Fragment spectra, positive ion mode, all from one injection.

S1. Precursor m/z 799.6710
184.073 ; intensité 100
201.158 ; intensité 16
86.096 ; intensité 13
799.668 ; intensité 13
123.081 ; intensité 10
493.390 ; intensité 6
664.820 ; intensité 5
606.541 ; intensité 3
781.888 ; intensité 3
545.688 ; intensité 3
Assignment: Level 3: SM 41:2;O2 | C46H91N2O6P | [M+H]+.
Peak formulas, by exact mass: 86.096 = C5H12N+ | 123.081 = C8H11O+ | 184.073 = C5H15NO4P+ | 201.158 = C10H21N2O2+ | 799.668 = C46H92N2O6P+ precursor

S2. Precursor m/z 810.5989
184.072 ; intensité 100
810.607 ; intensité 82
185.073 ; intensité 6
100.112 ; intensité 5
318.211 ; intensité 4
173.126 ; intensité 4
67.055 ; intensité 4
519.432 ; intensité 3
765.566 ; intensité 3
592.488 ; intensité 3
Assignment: PC 38:4, C46H84NO8P, [M+H]+; phosphatidylcholine by its class-specific fragments.
Peak formulas, by exact mass: 100.112 = C6H14N+ | 184.072 = C5H15NO4P+ | 810.607 = C46H85NO8P+ precursor

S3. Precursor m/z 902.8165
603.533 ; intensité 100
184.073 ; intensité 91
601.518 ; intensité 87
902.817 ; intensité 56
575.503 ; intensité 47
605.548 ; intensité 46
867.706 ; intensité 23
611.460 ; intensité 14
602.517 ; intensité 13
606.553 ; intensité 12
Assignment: [M+NH4]+ of TG 54:3, C57H104O6 (rule-based lipid annotation).
Peak formulas, by exact mass: 575.503 = C37H67O4+ | 601.518 = C39H69O4+ | 602.517 = C38H68NO4+ | 603.533 = C39H71O4+ | 605.548 = C39H73O4+ | 902.817 = C57H108NO6+ precursor

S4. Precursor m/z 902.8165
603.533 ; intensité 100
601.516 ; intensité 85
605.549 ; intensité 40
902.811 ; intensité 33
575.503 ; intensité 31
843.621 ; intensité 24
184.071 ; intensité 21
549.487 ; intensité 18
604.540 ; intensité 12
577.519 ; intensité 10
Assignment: [M+NH4]+ of TG 54:3, C57H104O6 (rule-based lipid annotation).
Peak formulas, by exact mass: 549.487 = C35H65O4+ | 575.503 = C37H67O4+ | 577.519 = C37H69O4+ | 601.516 = C39H69O4+ | 603.533 = C39H71O4+ | 605.549 = C39H73O4+ | 902.811 = C57H108NO6+ precursor

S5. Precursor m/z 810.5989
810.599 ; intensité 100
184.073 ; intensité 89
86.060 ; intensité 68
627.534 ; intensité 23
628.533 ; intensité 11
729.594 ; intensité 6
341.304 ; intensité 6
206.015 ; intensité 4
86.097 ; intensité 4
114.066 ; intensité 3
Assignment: Level 3: PC 38:4 | C46H84NO8P | [M+H]+.
Peak formulas, by exact mass: 86.060 = C4H8NO+ | 86.097 = C5H12N+ | 184.073 = C5H15NO4P+ | 341.304 = C21H41O3+ | 627.534 = C41H71O4+ | 810.599 = C46H85NO8P+ precursor

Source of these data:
Source: Homo sapiens
MS platform: 6545 Q-TOF LC/MS
Data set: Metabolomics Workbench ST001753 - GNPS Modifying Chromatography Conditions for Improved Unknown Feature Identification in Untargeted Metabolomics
